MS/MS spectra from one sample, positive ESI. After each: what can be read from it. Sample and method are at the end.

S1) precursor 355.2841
55.0547 204 C4H7+
57.0340 130 C3H5O+
57.0703 120 C4H9+
67.0546 486 C5H7+
69.0702 531 C5H9+
71.0858 390 C5H11+
81.0700 830 C6H9+
83.0856 401 C6H11+
85.1013 118 C6H13+
90.9767 209
91.0542 154 C7H7+
93.0699 204 C7H9+
95.0855 999 C7H11+
97.1012 350 C7H13+
105.0700 101 C8H9+
107.0856 230 C8H11+
109.1014 706 C8H13+
111.1169 123 C8H15+
119.0857 165 C9H11+
121.1013 161 C9H13+
123.1170 320 C9H15+
133.1014 210 C10H13+
135.1171 165 C10H15+
137.1328 126 C10H17+
147.1171 194 C11H15+
149.1331 139 C11H17+
151.1485 122 C11H19+
155.1434 120 C10H19O+
161.1325 218 C12H17+
163.1479 128 C12H19+
245.2267 250 C18H29+
246.2299 103
263.2371 130 C18H31O+
308.8996 107
337.2738 191 C21H37O3+
355.2838 505 C21H39O4+ precursor
Interpretation: Likely formula C21H38O4 ([M+H]+, ion C21H39O4+). Confidence 0.94. Observed at 344 s.

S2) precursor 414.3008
76.0396 990 C2H6NO2+
81.0700 239 C6H9+
85.0650 148 C5H9O+
93.0699 216 C7H9+
95.0856 267 C7H11+
105.0700 155 C8H9+
107.0856 278 C8H11+
109.1013 214 C8H13+
119.0858 207 C9H11+
121.1014 280 C9H13+
133.1015 161 C10H13+
135.1172 265 C10H15+
145.1013 173 C11H13+
147.1171 271 C11H15+
149.1325 275 C11H17+
158.0812 423 C7H12NO3+
159.1170 203 C12H15+
161.1326 329 C12H17+
163.1119 139 C11H15O+
175.1119 121 C12H15O+
175.1484 288 C13H19+
177.1277 130 C12H17O+
189.1642 209 C14H21+
201.1642 480 C15H21+
202.1676 129
209.1177 171 C12H17O3+
213.1638 139 C16H21+
215.1796 506 C16H23+
227.1792 111 C17H23+
243.2111 117 C18H27+
321.2578 438 C24H33+
322.2609 120
339.2684 553 C24H35O+
340.2711 134
379.2481 123
414.3004 999 C26H40NO3+ precursor
Interpretation: Ion formula C26H40NO3+; adduct and structure open. Possibly formed in the source. Confidence 1.00. Observed at 262 s.

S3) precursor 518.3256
59.0496 14
60.0812 60 C3H10N+
61.0473 12
67.0547 14
73.0491 11
79.1033 14
81.0159 12
81.0700 15
83.0491 12
86.0965 225 C5H12N+
93.0700 16
95.0856 29
104.1070 993 C5H14NO+
105.1106 51
107.0857 18
109.1013 17
123.0806 16
125.0000 75 C2H6O4P+
137.0964 12
157.1024 13
157.1090 12
165.8616 13
171.1015 14
184.0737 999 C5H15NO4P+
185.0771 58
195.1384 17
205.8649 13
230.8053 13
252.2686 21
264.2691 34
277.2160 15
295.2266 21
431.2463 20
479.1853 12
518.3248 34 C26H49NO7P+ precursor
Interpretation: lysophosphatidylcholine; LPC 18:3; C26H48NO7P; [M+H]+. The chain is known only by its carbons and double bonds. Observed at 292 s.

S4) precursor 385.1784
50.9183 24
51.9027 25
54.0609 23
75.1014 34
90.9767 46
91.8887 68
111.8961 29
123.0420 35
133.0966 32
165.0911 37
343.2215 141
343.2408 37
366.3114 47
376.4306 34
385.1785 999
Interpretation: No annotation. Observed at 373 s.

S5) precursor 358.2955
55.0547 66 C4H7+
62.0605 999 C2H8NO+
67.0546 95 C5H7+
71.0859 81 C5H11+
79.0544 75 C6H7+
81.0700 196 C6H9+
85.0649 73 C5H9O+
93.0699 140 C7H9+
95.0856 202 C7H11+
97.0650 67 C6H9O+
99.0441 90 C5H7O2+
99.0806 82 C6H11O+
107.0856 116 C8H11+
109.1014 164 C8H13+
111.0807 78 C7H11O+
119.0858 88 C9H11+
121.1012 110 C9H13+
123.0806 74 C8H11O+
125.0961 70 C8H13O+
133.1015 66 C10H13+
145.1015 74 C11H13+
149.1325 87 C11H17+
151.1121 65 C10H15O+
153.0913 82 C9H13O2+
165.1276 66 C11H17O+
173.1330 70 C13H17+
271.1701 74
279.2317 69 C18H31O2+
289.1800 139
305.1752 69
307.1906 131
322.2740 731 C20H36NO2+
323.2596 65 C20H35O3+
323.2762 211
340.2846 140 C20H38NO3+
341.2879 68
Interpretation: Ion formula C20H40NO4+; adduct and structure open. Class: Organonitrogen compounds. Confidence 1.00. Observed at 250 s.

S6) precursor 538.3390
81.0701 95
84.0445 200 C4H6NO+
85.0649 47
95.0855 85 C7H11+
102.0551 185 C4H8NO2+
107.0857 94 C8H11+
109.1013 57 C8H13+
119.0858 50 C9H11+
130.0502 468 C5H8NO3+
133.1015 52 C10H13+
145.1016 62 C11H13+
147.1171 65 C11H15+
148.0606 999 C5H10NO4+ (piece *NC(CCC(=O)O)C(=O)O)
149.0640 50
157.1012 52 C12H13+
159.1167 66 C12H15+
171.1171 57 C13H15+
199.1486 68 C15H19+
209.1328 277 C16H17+
210.1363 83
211.1484 62 C16H19+
213.1640 127 C16H21+
223.1484 58 C17H19+
225.1638 67 C17H21+
227.1431 158 C16H19O+
227.1796 87 C17H23+
230.1020 112 C10H16NO5+ (piece *C(C)CCC(=O)NC(CCC(=O)O)C(=O)O)
237.1644 47 C18H21+
241.1591 46 C17H21O+
295.2059 58 C21H27O+
319.2422 324
320.2447 62
337.2525 367
338.2563 159
484.3057 253 C29H42NO5+
485.3085 86
Interpretation: C29H47NO8, seen as [M+H]+. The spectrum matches Glu-CA, CC(CCC(=O)NC(CCC(=O)O)C(=O)O)C1CCC2C3C(O)CC4CC(O)CCC4(C)C3CC(O)C12C (MSI level 2). Observed at 230 s.

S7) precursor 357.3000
55.0547 317 C4H7+
57.0340 114 C3H5O+
57.0703 349 C4H9+
67.0546 466 C5H7+
69.0702 809 C5H9+
71.0858 228 C5H11+
79.0546 155 C6H7+
81.0700 639 C6H9+
83.0856 620 C6H11+
85.1014 179 C6H13+
93.0700 328 C7H9+
95.0856 998 C7H11+
97.0651 196 C6H9O+
97.1012 557 C7H13+
107.0856 313 C8H11+
109.1014 636 C8H13+
111.0807 121 C7H11O+
111.1172 208 C8H15+
121.1014 999 C9H13+
122.1048 75
123.1169 242 C9H15+
125.0967 82 C8H13O+
135.1171 828 C10H15+
136.1206 79
137.1330 81 C10H17+
139.1123 86 C9H15O+
149.1325 381 C11H17+
153.1275 77 C10H17O+
163.1483 117 C12H19+
165.1640 103 C12H21+
247.2422 575 C18H31+
248.2462 168
265.2526 810 C18H33O+
266.2562 161
339.2893 795 C21H39O3+
340.2936 209
Interpretation: [M+H]+ of MG 18:1, C21H40O4; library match, given at the level the spectrum supports. Observed at 397 s.

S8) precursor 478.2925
55.0547 21
57.0340 10
62.0605 179 C2H8NO+
67.0546 65 C5H7+
69.0702 43 C5H9+
79.0544 21
81.0701 85 C6H9+
83.0857 22
91.0543 17
93.0700 32
95.0856 67 C7H11+
97.1013 14
98.0602 17
98.9842 11
105.0700 11
107.0857 28
109.1013 33
119.0857 14
121.1014 28
123.1168 17
124.0162 10
135.1172 18
142.0267 14
147.1170 11
155.0107 26
161.1326 11
216.0630 18
245.2269 17
263.2364 25
306.2792 999 C20H36NO+
307.2827 235
308.2852 14
337.2738 452 C21H37O3+
338.2772 111
460.2827 19
Interpretation: lysophosphatidylethanolamine; LPE 18:2; C23H44NO7P; [M+H]+. Observed at 303 s.

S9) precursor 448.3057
76.0395 750 C2H6NO2+
81.0701 179 C6H9+
85.0649 132 C5H9O+
93.0700 138 C7H9+
95.0855 212 C7H11+
105.0700 116 C8H9+
107.0857 239 C8H11+
109.1014 130 C8H13+
119.0858 153 C9H11+
121.1013 120 C9H13+
123.0807 214
125.0963 153
133.1015 126 C10H13+
145.1014 213 C11H13+
147.1172 167 C11H15+
157.1012 155 C12H13+
158.0813 426 C7H12NO3+ (piece *C(C)CCC(=O)NCC(=O)O)
159.1168 188 C12H15+
183.1172 124 C14H15+
185.1328 122 C14H17+
199.1485 254 C15H19+
209.1328 632 C16H17+
211.1487 172 C16H19+
213.1640 373 C16H21+
225.1634 126 C17H21+
227.1279 481
227.1431 366 C16H19O+
227.1795 235 C17H23+
241.1951 133 C18H25+
319.2421 574 C24H31+
320.2452 204
337.2527 936 C24H33O+
338.2556 282
412.2848 999 C26H38NO3+
413.2173 116
413.2882 293
Interpretation: [M+H-H2O]+ of glycocholic acid (C26H43NO6); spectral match. CC(CCC(=O)NCC(=O)O)C1CCC2C3C(O)CC4CC(O)CCC4(C)C3CC(O)C12C. Observed at 235 s.

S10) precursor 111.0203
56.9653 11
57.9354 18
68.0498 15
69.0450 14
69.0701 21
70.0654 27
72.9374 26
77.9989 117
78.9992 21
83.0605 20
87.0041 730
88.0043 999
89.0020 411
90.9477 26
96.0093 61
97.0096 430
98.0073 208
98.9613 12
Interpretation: Unknown. Observed at 373 s.

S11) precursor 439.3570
57.0704 368 C4H9+
69.0703 134 C5H9+
71.0859 179 C5H11+
81.0700 261 C6H9+
83.0857 120 C6H11+
85.1012 121 C6H13+
89.0598 999
90.9767 730
91.8885 109
93.0699 145 C7H9+
95.0856 531 C7H11+
97.1012 110 C7H13+
107.0856 250 C8H11+
109.1013 446 C8H13+
119.0856 314 C9H11+
121.1013 294 C9H13+
123.1171 300 C9H15+
133.0861 586
133.1015 258 C10H13+
135.1171 355 C10H15+
137.1329 125 C10H17+
147.1171 165 C11H15+
149.1326 334 C11H17+
158.9643 284
161.1326 148 C12H17+
175.1484 145 C13H19+
189.1641 539 C14H21+
191.1797 691 C14H23+
201.1642 261 C15H21+
203.1796 811 C15H23+
204.1834 212
205.1957 413 C15H25+
217.1948 108 C16H25+
239.1493 322
247.1695 166 C16H23O2+
249.1848 112 C16H25O2+
Interpretation: Ion formula C30H47O2+; adduct and structure open. Class: Prenol lipids. Confidence 1.00. Observed at 390 s.
Possible structures (probability): Oleanolic acid, CC1(C)CCC2(C(=O)O)CCC3(C)C(=CCC4C5(C)CCC(O)C(C)(C)C5CCC43C)C2C1 as [M+H-H2O]+ 0.15 | CC1(C)CCC2(C(=O)O)CCC3(C)C(=CCC4C5(C)CC=CC(C)(C)C5CCC43C)C2C1 as [M+H]+ 0.08 | Ursolic acid (Malol), CC1CC(C(=O)O)C2CCC3(C)C(=CCC4C5(C)CCC(O)C(C)(C)C5CCC43C)C2C1C as [M+H-H2O]+ 0.06 | Betulinic Acid, C=C(C)C1CCC2(C(=O)O)CCC3(C)C(CCC4C5(C)CCC(O)C(C)(C)C5CCC43C)C12 as [M+H-H2O]+ 0.06 | CC1CCC2(C(=O)O)CCC3(C)C(=CCC4C5(C)CC=CC(C)(C)C5CCC43C)C2C1C as [M+H]+ 0.04 | other 0.61

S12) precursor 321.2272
57.0340 515 C3H5O+
57.0704 318 C4H9+
59.0496 26
62.0604 33
67.0546 103 C5H7+
69.0702 51 C5H9+
71.0858 568 C5H11+
72.0892 36
75.0443 603 C3H7O2+
76.0475 23
81.0700 461 C6H9+
82.0734 35
83.0493 28
83.0857 29
85.0648 31
85.1013 331 C6H13+
86.1046 31
87.0441 55 C4H7O2+
89.0598 39
95.0856 464 C7H11+
96.0889 43
97.0649 25
103.0754 43 C5H11O2+
113.0597 28
131.0706 268 C6H11O3+
132.0739 27
137.1328 115 C10H17+
149.0811 33
155.1432 607 C10H19O+
156.1465 72
173.1539 78 C10H21O2+
199.1699 71 C12H23O2+
229.1799 999 C13H25O3+
230.1832 167
303.2166 307 C16H31O5+
304.2198 71
Interpretation: Likely formula C16H32O6 ([M+H]+, ion C16H33O6+). Confidence 0.96. Observed at 268 s.
Possible structures for C16H32O6 [M+H]+ (probability): [3-(2,3-dihydroxypropoxy)-2-hydroxypropyl] decanoate, CCCCCCCCCC(=O)OCC(O)COCC(O)CO 0.51 | [2-(2,3-dihydroxypropoxy)-3-hydroxypropyl] decanoate, CCCCCCCCCC(=O)OCC(CO)OCC(O)CO 0.06 | other 0.43

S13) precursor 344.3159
51.0770 21
57.0704 29
62.0605 99 C2H8NO+
70.0654 82 C4H8N+
81.0700 33
83.0856 29
88.0758 999 C4H10NO+
89.0598 53
89.0791 27
90.9767 80
91.8866 36
91.8893 69
93.0699 29
94.1262 26
95.0856 28
101.0597 32
106.0864 179 C4H12NO2+
119.0494 115
120.9805 28
121.1012 31
127.0596 28
133.0865 35
149.0600 484
163.0754 723
263.2372 32
283.2632 309 C18H35O2+
284.2682 65
309.2049 32
326.3062 63 C20H40NO2+
344.3156 254 C20H42NO3+ precursor
Interpretation: Likely formula C20H41NO3 ([M+H]+, ion C20H42NO3+). Confidence 0.85. Observed at 317 s.
Possible structures for C20H41NO3 [M+H]+ (probability): N,N-bis(2-hydroxyethyl)hexadecanamide, CCCCCCCCCCCCCCCC(=O)N(CCO)CCO 0.49 | 2-(2-hydroxyethylamino)ethyl hexadecanoate, CCCCCCCCCCCCCCCC(=O)OCCNCCO (in silico) 0.04 | other 0.47

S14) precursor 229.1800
55.0547 128 C4H7+
57.0340 309 C3H5O+
57.0703 440 C4H9+
58.0656 183
67.0546 214 C5H7+
69.0703 225 C5H9+
71.0858 591 C5H11+
81.0701 612 C6H9+
83.0857 244 C6H11+
85.1013 341 C6H13+
89.0234 126 C3H5O3+
89.0598 95
91.8870 84
91.8896 76
93.0699 92 C7H9+
95.0856 776 C7H11+
96.0890 97
97.0648 100 C6H9O+
97.1011 87 C7H13+
103.0755 128 C5H11O2+
105.0700 87 C8H9+
107.0857 135 C8H11+
109.1014 280 C8H13+
113.0600 73 C6H9O2+
133.1015 76 C10H13+
135.1169 94 C10H15+
137.1327 77 C10H17+
149.1328 105 C11H17+
155.0706 71
155.1431 152 C10H19O+
173.1539 182 C10H21O2+
175.1486 250 C13H19+
176.1521 93
189.1136 108
193.1590 98 C13H21O+
229.1798 999 C13H25O3+ precursor
Interpretation: Ion formula C13H25O3+; adduct and structure open. Confidence 1.00. Possibly an in-source product of S12. Observed at 268 s.

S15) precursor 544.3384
57.0703 11
71.0858 18
81.0700 10 C6H9+
83.0856 10 C6H11+
85.1012 11
86.0965 153 C5H12N+
89.0598 38
95.0856 11 C7H11+
104.1071 999 C5H14NO+
105.1105 50
133.0862 18
146.9820 127 C2H5NaO4P+
339.2894 36 C21H39O3+
341.2063 49
485.2638 147 C23H43NaO7P+
486.2674 41
544.3401 34 C26H52NNaO7P+ precursor
Interpretation: LPC 18:1, C26H52NO7P, [M+Na]+ (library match). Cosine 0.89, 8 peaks. Observed at 325 s.

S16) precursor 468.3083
57.0704 12
60.0812 57 C3H10N+
85.1014 11
86.0965 179 C5H12N+
88.0393 12
89.0598 27
95.0856 15
104.1071 947 C5H14NO+
105.0700 63 C8H9+
105.1106 41
109.1014 15
121.0651 15
125.0001 61 C2H6O4P+
184.0737 999 C5H15NO4P+
185.0771 53
285.2421 40 C17H33O3+
391.2238 12
450.2978 52 C22H45NO6P+
451.3020 11
468.3085 82 C22H47NO7P+ precursor
Interpretation: Level 3: LPC 14:0 | C22H46NO7P | [M+H]+. Observed at 287 s.

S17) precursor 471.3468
57.0704 195 C4H9+
64.9779 29
71.0858 163 C5H11+
81.0700 55 C6H9+
85.1013 136 C6H13+
87.0441 40 C4H7O2+
89.0597 314
93.0699 43 C7H9+
95.0855 124 C7H11+
102.0677 34
107.0857 105 C8H11+
109.1013 59 C8H13+
119.0857 59 C9H11+
121.1014 81 C9H13+
123.1170 52 C9H15+
133.0862 172
133.1014 53 C10H13+
135.1172 125 C10H15+
147.1172 35 C11H15+
149.0963 49 C10H13O+
159.1168 28 C12H15+
161.1325 41 C12H17+
173.1327 41 C13H17+
175.1484 85 C13H19+
177.1123 47
177.1646 58 C13H21+
189.1641 143 C14H21+
191.1798 47 C14H23+
200.9526 31
217.1591 84 C15H21O+
235.1692 147 C15H23O2+
263.1644 50 C16H23O3+
271.2056 41 C19H27O+
317.2110 63 C20H29O3+
425.3408 28 C29H45O2+
471.3470 999 C30H47O4+ precursor
Interpretation: Ion formula C30H47O4+; adduct and structure open. Confidence 1.00. Observed at 341 s.
Possible structures for C30H46O4 [M+H]+ (probability): enoxolone, CC1(C(=O)O)CCC2(C)CCC3(C)C(=CC(=O)C4C5(C)CCC(O)C(C)(C)C5CCC43C)C2C1 0.11 | Koetjapic acid, C=C(C)C1CCC2(C)C(CC=C3C4CC(C)(C(=O)O)CCC4(C)CCC32C)C1(C)CCC(=O)O 0.09 | C=C(C)C1CCC2(C(=O)O)CCC3(C)C(CCC4C(C)(CCC(=O)O)C(C(=C)C)CCC43C)C12 0.06 | other 0.74

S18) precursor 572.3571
79.0544 72
81.0701 96
95.0857 124
105.0699 84
107.0857 133 C8H11+
109.0649 84
109.1015 111
119.0858 72 C9H11+
123.1170 87
125.0964 99
133.1016 161 C10H13+
135.1169 92
136.0761 801 C8H10NO+
145.1017 89 C11H13+
147.0443 74
157.1013 94 C12H13+
159.1170 97 C12H15+
165.0547 555 C9H9O3+
180.1025 82
182.0816 999 C9H12NO3+
183.0849 120
197.1330 86
199.1489 122 C15H19+
209.1331 328 C16H17+
213.1642 126 C16H21+
223.1483 113 C17H19+
225.1633 71 C17H21+
227.1434 95 C16H19O+
227.1790 104 C17H23+
264.1236 141 C14H18NO4+
319.2420 273 C24H31+
320.2456 100
337.2529 532 C24H33O+
338.2559 151
518.3269 161 C33H44NO4+
519.3304 95 C30H47O7+
Interpretation: [M+H]+ of C33H49NO7. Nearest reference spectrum Tyr-CA, CC(CCC(=O)NC(Cc1ccc(O)cc1)C(=O)O)C1CCC2C3C(O)CC4CC(O)CCC4(C)C3CC(O)C12C; the fit is partial, so an isomer is as likely. Could also be Tyr-aMCA (CC(CCC(=O)NC(Cc1ccc(O)cc1)C(=O)O)C1CCC2C3C(O)C(O)C4CC(O)CCC4(C)C3CCC12C). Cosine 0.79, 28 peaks. Observed at 247 s.

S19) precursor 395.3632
55.0547 11
69.0701 19
81.0701 28
83.0857 25
93.0699 14
95.0855 16
97.0649 11
97.1013 11
107.0856 19
110.0965 9
111.0805 9
121.1014 16
124.1125 13
138.1281 11
163.1482 27
180.1749 82 C12H22N+
181.1589 8
181.1783 12
197.2017 806 C12H25N2+
198.1857 58 C12H24NO+
198.2052 111
337.1045 20
377.3526 415 C24H45N2O+
378.3560 136
379.3590 10
395.3633 999 C24H47N2O2+ precursor
Interpretation: Ion formula probably C24H47N2O2+. Confidence 0.78. Observed at 302 s.

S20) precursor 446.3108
59.0497 230 C3H7O+
71.0496 175 C4H7O+
79.0545 113 C6H7+
81.0702 241 C6H9+
85.0650 194 C5H9O+
93.0700 163 C7H9+
95.0857 181 C7H11+
97.1013 260 C7H13+
99.0441 271 C5H7O2+
99.0805 117 C6H11O+
105.0702 133 C8H9+
107.0858 209 C8H11+
109.0651 108 C7H9O+
109.1015 204 C8H13+
119.0860 150 C9H11+
121.1017 177 C9H13+
123.0807 612 C8H11O+
125.0962 459 C8H13O+
127.0757 103 C7H11O2+
127.1121 128 C8H15O+
133.1018 109 C10H13+
135.0809 108 C9H11O+
141.0916 201 C8H13O2+
143.1073 199 C8H15O2+
151.0757 115 C9H11O2+
153.0916 190 C9H13O2+
165.0912 134 C10H13O2+
171.1021 135 C9H15O3+
183.1023 126 C10H15O3+
187.0971 118 C9H15O4+
189.1123 271 C9H17O4+
227.1279 999 C12H19O4+
243.1231 311 C12H19O5+
245.1385 410 C12H21O5+
393.2643 112 C23H37O5+
413.2167 387
Interpretation: Likely formula C23H40O7 ([M+NH4]+, ion C23H44NO7+). Confidence 0.92. Observed at 229 s.

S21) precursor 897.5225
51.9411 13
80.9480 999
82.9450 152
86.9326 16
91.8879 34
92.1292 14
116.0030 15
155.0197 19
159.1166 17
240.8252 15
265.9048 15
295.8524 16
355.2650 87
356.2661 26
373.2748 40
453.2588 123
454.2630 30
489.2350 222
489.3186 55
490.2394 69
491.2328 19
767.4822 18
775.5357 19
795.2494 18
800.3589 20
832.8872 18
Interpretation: Unassigned. Observed at 259 s.
